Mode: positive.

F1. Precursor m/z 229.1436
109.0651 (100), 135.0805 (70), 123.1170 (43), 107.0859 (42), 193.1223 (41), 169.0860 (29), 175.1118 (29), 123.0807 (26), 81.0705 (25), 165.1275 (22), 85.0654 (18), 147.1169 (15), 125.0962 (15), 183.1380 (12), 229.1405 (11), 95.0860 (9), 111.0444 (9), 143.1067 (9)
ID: Composition C12H21O4+; not identified further. Confidence 1.00. tR 310 s.
Annotated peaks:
- m/z 193.1223 C12H17O2+
- m/z 183.1380 C11H19O2+
- m/z 175.1118 C12H15O+
- m/z 169.0860 C9H13O3+
- m/z 165.1275 C11H17O+
- m/z 147.1169 C11H15+
- m/z 143.1067 C8H15O2+
- m/z 125.0962 C8H13O+
- m/z 123.1170 C9H15+
- m/z 111.0444 C6H7O2+
- m/z 109.0651 C7H9O+
- m/z 107.0859 C8H11+
- m/z 95.0860 C7H11+
- m/z 85.0654 C5H9O+
- m/z 81.0705 C6H9+

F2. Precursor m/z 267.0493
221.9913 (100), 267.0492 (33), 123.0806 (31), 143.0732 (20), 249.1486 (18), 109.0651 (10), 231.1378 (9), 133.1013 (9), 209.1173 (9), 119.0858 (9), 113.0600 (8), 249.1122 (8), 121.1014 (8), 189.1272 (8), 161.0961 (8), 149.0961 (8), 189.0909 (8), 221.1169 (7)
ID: Likely formula C12H15BrN2 ([M+H]+, ion C12H16BrN2+). Likely class: Indoles and derivatives. Confidence 0.95. tR 315 s.
Annotated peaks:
- m/z 267.0492 C12H16BrN2+ precursor
- m/z 221.9913 C10H9BrN+
- m/z 143.0732 C10H9N+•
- m/z 119.0858 C9H11+

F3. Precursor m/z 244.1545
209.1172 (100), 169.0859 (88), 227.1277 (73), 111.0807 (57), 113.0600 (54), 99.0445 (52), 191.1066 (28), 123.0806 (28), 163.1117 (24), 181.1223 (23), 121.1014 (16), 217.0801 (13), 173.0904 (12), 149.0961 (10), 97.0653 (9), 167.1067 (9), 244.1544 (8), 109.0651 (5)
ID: Likely formula C12H18O4 ([M+NH4]+, ion C12H22NO4+). Confidence 0.96. tR 310 s.
Annotated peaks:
- m/z 244.1544 C12H22NO4+ precursor
- m/z 227.1277 C12H19O4+
- m/z 209.1172 C12H17O3+
- m/z 191.1066 C12H15O2+
- m/z 181.1223 C11H17O2+
- m/z 169.0859 C9H13O3+
- m/z 167.1067 C10H15O2+
- m/z 163.1117 C11H15O+
- m/z 149.0961 C10H13O+
- m/z 113.0600 C6H9O2+
- m/z 111.0807 C7H11O+
- m/z 109.0651 C7H9O+
- m/z 99.0445 C5H7O2+
- m/z 97.0653 C6H9O+

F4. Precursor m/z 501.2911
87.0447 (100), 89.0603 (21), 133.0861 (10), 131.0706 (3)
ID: Composition C22H45O12+; not identified further. Confidence 0.95. tR 295 s.
Annotated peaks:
- m/z 89.0603 C4H9O2+
- m/z 87.0447 C4H7O2+

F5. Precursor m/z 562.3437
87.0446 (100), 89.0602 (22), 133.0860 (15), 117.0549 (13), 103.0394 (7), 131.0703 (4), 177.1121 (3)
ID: Likely formula C24H48O13 ([M+NH4]+, ion C24H52NO13+). Likely class: Organooxygen compounds. Confidence 0.99. tR 301 s.
Possible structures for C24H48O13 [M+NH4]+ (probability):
- CC(=O)OCCOCCOCCOCCOCCOCCOCCOCCOCCOCCOCCO (in silico) 0.22
- other 0.78
Annotated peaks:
- m/z 131.0703 C6H11O3+
- m/z 117.0549 C5H9O3+
- m/z 103.0394 C4H7O3+
- m/z 89.0602 C4H9O2+
- m/z 87.0446 C4H7O2+

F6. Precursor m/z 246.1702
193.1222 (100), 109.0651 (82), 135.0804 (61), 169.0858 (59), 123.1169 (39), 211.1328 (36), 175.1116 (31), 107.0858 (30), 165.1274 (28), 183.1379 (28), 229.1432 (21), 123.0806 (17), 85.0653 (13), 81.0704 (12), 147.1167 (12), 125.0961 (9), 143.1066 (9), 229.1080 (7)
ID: Likely formula C12H20O4 ([M+NH4]+, ion C12H24NO4+). Confidence 0.98. tR 310 s.
Possible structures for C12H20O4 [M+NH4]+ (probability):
- 4-hydroxy-3,5-dimethyl-6-[(2S)-4-oxopentan-2-yl]oxan-2-one, CC(=O)CC(C)C1OC(=O)C(C)C(O)C1C 0.16
- other 0.84
Annotated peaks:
- m/z 211.1328 C12H19O3+
- m/z 193.1222 C12H17O2+
- m/z 183.1379 C11H19O2+
- m/z 175.1116 C12H15O+
- m/z 169.0858 C9H13O3+
- m/z 165.1274 C11H17O+
- m/z 147.1167 C11H15+
- m/z 143.1066 C8H15O2+
- m/z 125.0961 C8H13O+
- m/z 123.1169 C9H15+
- m/z 109.0651 C7H9O+
- m/z 107.0858 C8H11+
- m/z 85.0653 C5H9O+
- m/z 81.0704 C6H9+

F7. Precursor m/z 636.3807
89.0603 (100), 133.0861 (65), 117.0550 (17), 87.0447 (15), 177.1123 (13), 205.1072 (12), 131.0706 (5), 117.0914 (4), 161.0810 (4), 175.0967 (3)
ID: Likely formula C27H54O15 ([M+NH4]+, ion C27H58NO15+). Confidence 0.98. tR 308 s.
Possible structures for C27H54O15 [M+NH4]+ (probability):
- O=C(O)CCOCCOCCOCCOCCOCCOCCOCCOCCOCCOCCOCCOCCO 0.18
- COC(=O)COCCOCCOCCOCCOCCOCCOCCOCCOCCOCCOCCOCCO 0.13
- O=COCCOCCOCCOCCOCCOCCOCCOCCOCCOCCOCCOCCOCCO (in silico) 0.05
- other 0.64
Annotated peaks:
- m/z 205.1072 C9H17O5+
- m/z 177.1123 C8H17O4+
- m/z 131.0706 C6H11O3+
- m/z 117.0914 C6H13O2+
- m/z 117.0550 C5H9O3+
- m/z 89.0603 C4H9O2+
- m/z 87.0447 C4H7O2+

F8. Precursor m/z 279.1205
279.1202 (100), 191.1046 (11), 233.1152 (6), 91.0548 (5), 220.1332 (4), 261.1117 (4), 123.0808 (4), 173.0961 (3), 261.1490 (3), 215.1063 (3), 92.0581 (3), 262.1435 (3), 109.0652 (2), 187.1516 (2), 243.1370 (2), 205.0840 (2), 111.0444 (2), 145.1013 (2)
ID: Composition C13H20NaO5+; not identified further. This ion alone may not settle the call. Confidence 0.97. tR 297 s.
Annotated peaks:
- m/z 279.1202 C13H20NaO5+ precursor
- m/z 233.1152 C12H18NaO3+
- m/z 205.0840 C10H14NaO3+
- m/z 191.1046 C10H16NaO2+
- m/z 173.0961 C12H13O+
- m/z 111.0444 C6H7O2+
- m/z 109.0652 C7H9O+
- m/z 91.0548 C7H7+

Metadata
Source given for the study: environmental samples
MS platform: Q Exactive
This injection: method: positive mode; extract: PPL solid-phase extraction; material: seawater dissolved organic matter
Title: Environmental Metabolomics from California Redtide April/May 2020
